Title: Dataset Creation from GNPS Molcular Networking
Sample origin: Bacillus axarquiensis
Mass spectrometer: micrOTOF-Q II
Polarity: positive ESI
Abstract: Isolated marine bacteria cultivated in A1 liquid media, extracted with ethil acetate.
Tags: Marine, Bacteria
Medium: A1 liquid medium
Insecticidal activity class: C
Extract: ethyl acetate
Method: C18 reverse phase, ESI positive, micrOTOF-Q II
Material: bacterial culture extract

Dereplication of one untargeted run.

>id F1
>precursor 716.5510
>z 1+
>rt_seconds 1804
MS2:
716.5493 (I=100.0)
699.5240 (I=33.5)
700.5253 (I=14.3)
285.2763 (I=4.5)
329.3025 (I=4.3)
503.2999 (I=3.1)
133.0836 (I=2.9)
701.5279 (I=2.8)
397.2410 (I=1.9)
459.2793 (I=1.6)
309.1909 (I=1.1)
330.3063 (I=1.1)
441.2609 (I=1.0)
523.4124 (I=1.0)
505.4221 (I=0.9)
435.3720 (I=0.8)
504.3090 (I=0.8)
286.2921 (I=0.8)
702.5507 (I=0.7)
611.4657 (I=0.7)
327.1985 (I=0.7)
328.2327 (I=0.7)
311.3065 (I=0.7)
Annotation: The ion is C36H78NO12+. Likely class: Organooxygen compounds.
Peak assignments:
716.5493 = C36H78NO12+ precursor
699.5240 = C36H75O12+ (NH3 lost)
503.2999 = C22H47O12+
459.2793 = C20H43O11+
329.3025 = C20H41O3+
285.2763 = C18H37O2+
133.0836 = C6H13O3+

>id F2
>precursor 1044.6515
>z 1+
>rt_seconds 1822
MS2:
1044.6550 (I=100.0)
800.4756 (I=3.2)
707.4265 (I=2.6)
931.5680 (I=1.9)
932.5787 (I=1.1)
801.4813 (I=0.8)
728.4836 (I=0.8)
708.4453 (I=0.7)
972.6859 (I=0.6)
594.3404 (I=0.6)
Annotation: Tentative composition C52H91N7NaO13+. Likely class: Peptidomimetics.
Ranked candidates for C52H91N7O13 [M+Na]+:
CCC(C)CCCCCCCC1CC(=O)NC(CCC(=O)O)C(=O)NC(CC(C)C)C(=O)NC(CC(C)C)C(=O)NC(C(C)C)C(=O)NC(CC(=O)O)C(=O)NC(CC(C)C)C(=O)NC(CC(C)C)C(=O)O1 0.06
CCC(C)C1NC(=O)C(CC(C)C)NC(=O)C(CC(=O)O)NC(=O)C(C(C)C)NC(=O)C(CC(C)C)NC(=O)C(CC(C)C)NC(=O)C(CCC(=O)O)NC(=O)CC(CCCCCCCCC(C)C)OC1=O 0.06
Surfactin B, CC(C)CCCCCCCCC1CC(=O)NC(CCC(=O)O)C(=O)NC(CC(C)C)C(=O)NC(CC(C)C)C(=O)NC(C(C)C)C(=O)NC(CC(=O)O)C(=O)NC(CC(C)C)C(=O)NC(CC(C)C)C(=O)O1 0.04
none of these 0.84

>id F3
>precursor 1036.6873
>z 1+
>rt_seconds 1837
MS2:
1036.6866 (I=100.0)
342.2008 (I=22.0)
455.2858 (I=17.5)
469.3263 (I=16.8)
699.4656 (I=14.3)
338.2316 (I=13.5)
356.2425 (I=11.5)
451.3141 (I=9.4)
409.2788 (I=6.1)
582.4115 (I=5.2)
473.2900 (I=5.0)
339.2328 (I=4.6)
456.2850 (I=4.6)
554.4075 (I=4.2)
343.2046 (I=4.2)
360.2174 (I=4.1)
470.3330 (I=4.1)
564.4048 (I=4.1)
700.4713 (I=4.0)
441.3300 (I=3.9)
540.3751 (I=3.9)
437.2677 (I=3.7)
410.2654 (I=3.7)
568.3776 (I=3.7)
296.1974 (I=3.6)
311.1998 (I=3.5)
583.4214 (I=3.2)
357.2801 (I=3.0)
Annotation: Ion C53H94N7O13+, likely [M+H]+ of C53H93N7O13; structure open.
Peak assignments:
1036.6866 = C53H94N7O13+ precursor
357.2801 = C24H37O2+

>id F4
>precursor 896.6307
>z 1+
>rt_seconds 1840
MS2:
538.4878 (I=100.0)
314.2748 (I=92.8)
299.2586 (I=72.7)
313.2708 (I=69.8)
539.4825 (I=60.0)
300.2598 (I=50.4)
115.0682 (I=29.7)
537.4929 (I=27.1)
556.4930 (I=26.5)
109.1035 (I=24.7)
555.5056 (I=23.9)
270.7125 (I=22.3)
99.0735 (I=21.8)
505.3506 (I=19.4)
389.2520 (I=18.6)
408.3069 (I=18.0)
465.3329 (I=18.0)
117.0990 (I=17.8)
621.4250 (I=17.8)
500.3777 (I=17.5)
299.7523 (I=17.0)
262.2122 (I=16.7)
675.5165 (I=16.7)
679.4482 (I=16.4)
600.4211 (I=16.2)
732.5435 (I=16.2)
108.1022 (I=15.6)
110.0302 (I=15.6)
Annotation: Level 4: C46H90NO15+.
Peak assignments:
732.5435 = C43H74NO8+
621.4250 = C32H61O11+
556.4930 = C33H66NO5+
465.3329 = C31H45O3+
408.3069 = C24H42NO4+
389.2520 = C20H37O7+
313.2708 = C19H37O3+
299.2586 = C18H35O3+
